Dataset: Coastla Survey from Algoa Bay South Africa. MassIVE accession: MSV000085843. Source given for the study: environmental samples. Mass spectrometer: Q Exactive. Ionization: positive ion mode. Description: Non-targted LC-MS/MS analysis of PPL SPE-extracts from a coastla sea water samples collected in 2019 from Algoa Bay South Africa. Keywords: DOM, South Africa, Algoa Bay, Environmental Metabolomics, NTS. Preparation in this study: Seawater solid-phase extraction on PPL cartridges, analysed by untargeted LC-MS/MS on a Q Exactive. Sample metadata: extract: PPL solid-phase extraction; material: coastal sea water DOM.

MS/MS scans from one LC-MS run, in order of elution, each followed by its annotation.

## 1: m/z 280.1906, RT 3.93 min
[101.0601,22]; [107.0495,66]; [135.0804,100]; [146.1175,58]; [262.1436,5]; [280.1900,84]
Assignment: Likely formula C16H25NO3 ([M+H]+, ion C16H26NO3+). Confidence 0.91.

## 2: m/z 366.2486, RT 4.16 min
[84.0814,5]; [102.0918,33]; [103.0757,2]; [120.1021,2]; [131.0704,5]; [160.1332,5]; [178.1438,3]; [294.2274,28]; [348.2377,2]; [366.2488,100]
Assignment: Fragment formulas: 294.2274 C14H32NO5+, 178.1438 C8H20NO3+, 160.1332 C8H18NO2+, 131.0704 C6H11O3+, 102.0918 C5H12NO+, 84.0814 C5H10N+. Tentative composition C17H36NO7+. Confidence 0.67.

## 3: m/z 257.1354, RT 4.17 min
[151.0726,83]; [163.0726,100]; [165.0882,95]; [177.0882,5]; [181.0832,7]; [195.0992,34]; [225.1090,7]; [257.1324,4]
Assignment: Peaks explained: 195.0992 C7H11N6O+, 165.0882 C6H9N6+, 163.0726 C6H7N6+. Tentative composition C9H17N6O3+. Confidence 0.64.
Chance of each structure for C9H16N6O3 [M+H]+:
COCNc1nc(NCC=O)nc(NCOC)n1 (11%)
N-[4,6-bis(methoxymethylamino)-1,3,5-triazin-2-yl]acetamide, COCNc1nc(NCOC)nc(NC(C)=O)n1 (5%)
not listed (84%)

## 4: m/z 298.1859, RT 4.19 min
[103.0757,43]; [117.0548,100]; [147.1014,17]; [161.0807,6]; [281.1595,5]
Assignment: Likely formula C12H24O7 ([M+NH4]+, ion C12H28NO7+). Class: Carboxylic acids and derivatives. Confidence 1.00.
Chance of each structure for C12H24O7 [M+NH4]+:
COCCOCCOCCOCCOCC(=O)OC (43%)
COCCOCCOCCOCCOC(=O)COC (25%)
not listed (32%)

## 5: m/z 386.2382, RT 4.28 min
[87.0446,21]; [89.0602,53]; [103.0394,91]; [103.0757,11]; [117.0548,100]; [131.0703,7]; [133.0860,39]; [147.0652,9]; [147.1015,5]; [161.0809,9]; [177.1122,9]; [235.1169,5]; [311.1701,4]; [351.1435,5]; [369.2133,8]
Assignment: Likely formula C16H32O9 ([M+NH4]+, ion C16H36NO9+). Confidence 0.97.
Chance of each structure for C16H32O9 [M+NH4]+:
COC(=O)CCOCCOCCOCCOCCOCCOCCO (18%)
COCCOCCOCCOCCOCCOCCOCC(=O)OC (4%)
COCCOCCOCCOCCOCCOCCOCCC(=O)O (3%)
not listed (75%)

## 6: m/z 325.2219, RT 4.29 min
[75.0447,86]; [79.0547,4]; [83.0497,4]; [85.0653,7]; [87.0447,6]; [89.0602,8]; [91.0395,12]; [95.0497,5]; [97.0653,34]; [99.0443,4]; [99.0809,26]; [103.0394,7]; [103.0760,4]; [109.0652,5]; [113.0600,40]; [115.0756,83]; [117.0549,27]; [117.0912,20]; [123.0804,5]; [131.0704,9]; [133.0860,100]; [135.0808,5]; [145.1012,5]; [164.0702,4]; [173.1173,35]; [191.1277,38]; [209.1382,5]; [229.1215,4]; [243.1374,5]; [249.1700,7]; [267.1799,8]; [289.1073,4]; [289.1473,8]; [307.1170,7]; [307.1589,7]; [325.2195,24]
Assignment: Likely formula C15H32O7 ([M+H]+, ion C15H33O7+). Confidence 0.94.
Chance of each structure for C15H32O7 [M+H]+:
CC(O)COCC(COCC(C)OCC(C)O)OCC(C)O (12%)
CC(O)COC(C)COCC(O)COC(C)COC(C)CO (5%)
not listed (83%)

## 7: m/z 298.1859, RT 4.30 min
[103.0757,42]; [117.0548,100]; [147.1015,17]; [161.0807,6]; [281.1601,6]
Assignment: Likely formula C12H24O7 ([M+NH4]+, ion C12H28NO7+). Class: Carboxylic acids and derivatives. Confidence 1.00.
Chance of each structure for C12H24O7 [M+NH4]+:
COCCOCCOCCOCCOCC(=O)OC (43%)
COCCOCCOCCOCCOC(=O)COC (25%)
not listed (32%)

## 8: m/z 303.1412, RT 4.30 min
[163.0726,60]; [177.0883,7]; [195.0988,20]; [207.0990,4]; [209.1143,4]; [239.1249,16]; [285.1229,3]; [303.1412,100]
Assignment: Likely formula C12H24O7 ([M+Na]+, ion C12H24NaO7+). Another ion of the same compound would help confirm this. Confidence 0.93.

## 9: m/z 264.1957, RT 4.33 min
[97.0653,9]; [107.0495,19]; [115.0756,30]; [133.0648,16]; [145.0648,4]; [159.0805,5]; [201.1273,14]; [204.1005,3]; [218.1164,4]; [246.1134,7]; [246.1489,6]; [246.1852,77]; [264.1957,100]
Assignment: Ion formula C16H26NO2+; adduct and structure open. Confidence 0.99.

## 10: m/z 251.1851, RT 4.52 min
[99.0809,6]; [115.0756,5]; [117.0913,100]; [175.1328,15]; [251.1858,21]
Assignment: Main product ions: 175.1328 C9H19O3+, 117.0913 C6H13O2+, 115.0756 C6H11O2+, 99.0809 C6H11O+. Likely formula C12H26O5 ([M+H]+, ion C12H27O5+). Class: Organooxygen compounds. Confidence 0.97.
Chance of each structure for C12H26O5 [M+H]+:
CC(O)COCC(C)OC(C)COCC(C)O (29%)
Tetrapropylene glycol, CC(O)COC(C)COC(C)COC(C)CO (18%)
CC(O)COC(C)COCC(C)OCC(C)O (17%)
1-[2-[2-(2-hydroxypropoxy)propoxy]propoxy]propan-2-ol, CC(O)COCC(C)OCC(C)OCC(C)O (9%)
3-[3-[3-(3-hydroxypropoxy)propoxy]propoxy]propan-1-ol, OCCCOCCCOCCCOCCCO (9%)
not listed (18%)

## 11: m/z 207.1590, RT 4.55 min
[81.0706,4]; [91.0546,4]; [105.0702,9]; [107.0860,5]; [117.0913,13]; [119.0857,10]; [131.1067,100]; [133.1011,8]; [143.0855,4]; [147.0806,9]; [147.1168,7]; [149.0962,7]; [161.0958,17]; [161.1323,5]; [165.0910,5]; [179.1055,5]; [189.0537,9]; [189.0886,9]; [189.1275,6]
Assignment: Likely formula C10H22O4 ([M+H]+, ion C10H23O4+). Class: Organooxygen compounds. Confidence 0.99.

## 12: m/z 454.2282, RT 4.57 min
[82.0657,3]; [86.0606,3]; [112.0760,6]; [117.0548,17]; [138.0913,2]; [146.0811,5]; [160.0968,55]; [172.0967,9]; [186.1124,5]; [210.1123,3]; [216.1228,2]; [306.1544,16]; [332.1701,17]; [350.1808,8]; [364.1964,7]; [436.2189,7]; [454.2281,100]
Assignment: Ion formula C19H36NO11+; adduct and structure open. Class: Carboxylic acids and derivatives. Confidence 0.91.

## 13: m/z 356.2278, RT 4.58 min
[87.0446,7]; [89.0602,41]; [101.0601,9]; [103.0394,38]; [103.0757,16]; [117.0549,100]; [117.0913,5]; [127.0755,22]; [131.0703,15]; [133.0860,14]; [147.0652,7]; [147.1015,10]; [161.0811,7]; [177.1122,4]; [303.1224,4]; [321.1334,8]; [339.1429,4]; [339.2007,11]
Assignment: Likely formula C15H30O8 ([M+NH4]+, ion C15H34NO8+). Confidence 0.95.
Chance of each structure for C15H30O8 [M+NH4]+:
CCOCCOCCOCCOCCOCCOCC(=O)OC (18%)
COCCOCCOCCOCCOCCOCCC(=O)OC (9%)
CCOC(=O)COCCOCCOCCOCCOCCOC (3%)
not listed (70%)

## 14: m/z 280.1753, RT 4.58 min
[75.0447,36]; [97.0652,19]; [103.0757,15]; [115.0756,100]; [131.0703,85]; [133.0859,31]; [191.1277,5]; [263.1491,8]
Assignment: Fragments: 133.0859 C6H13O3+, 131.0703 C6H11O3+, 115.0756 C6H11O2+, 103.0757 C5H11O2+, 97.0652 C6H9O+, 75.0447 C3H7O2+. Likely formula C12H22O6 ([M+NH4]+, ion C12H26NO6+). Confidence 0.99.

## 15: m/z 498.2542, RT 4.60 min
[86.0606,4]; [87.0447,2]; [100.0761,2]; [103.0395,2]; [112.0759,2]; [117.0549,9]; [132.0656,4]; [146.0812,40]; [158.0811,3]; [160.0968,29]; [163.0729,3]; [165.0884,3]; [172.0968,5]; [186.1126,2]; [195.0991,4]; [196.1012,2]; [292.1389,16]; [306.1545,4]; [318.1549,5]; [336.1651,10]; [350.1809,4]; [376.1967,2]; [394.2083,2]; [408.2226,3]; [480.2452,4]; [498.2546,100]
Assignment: Likely formula C21H39NO12 ([M+H]+, ion C21H40NO12+). Confidence 0.71.

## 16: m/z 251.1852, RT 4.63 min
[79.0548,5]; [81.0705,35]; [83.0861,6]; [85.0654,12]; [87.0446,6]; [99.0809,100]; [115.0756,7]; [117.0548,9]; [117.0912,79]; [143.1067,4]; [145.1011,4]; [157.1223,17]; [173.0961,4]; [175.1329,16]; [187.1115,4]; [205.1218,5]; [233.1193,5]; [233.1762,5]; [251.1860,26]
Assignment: Fragments: 157.1223 C9H17O2+, 117.0912 C6H13O2+, 99.0809 C6H11O+, 81.0705 C6H9+. Likely formula C12H26O5 ([M+H]+, ion C12H27O5+). Confidence 0.99.

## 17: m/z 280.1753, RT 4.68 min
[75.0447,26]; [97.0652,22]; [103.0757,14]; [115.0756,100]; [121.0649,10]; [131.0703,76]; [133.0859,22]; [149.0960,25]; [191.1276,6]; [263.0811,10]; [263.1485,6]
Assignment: Likely formula C12H22O6 ([M+NH4]+, ion C12H26NO6+). Confidence 0.97.

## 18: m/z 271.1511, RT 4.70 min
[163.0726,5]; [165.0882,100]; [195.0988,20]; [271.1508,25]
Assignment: Ion formula C10H19N6O3+; adduct and structure open. Another ion of the same compound would help confirm this. Confidence 0.91.
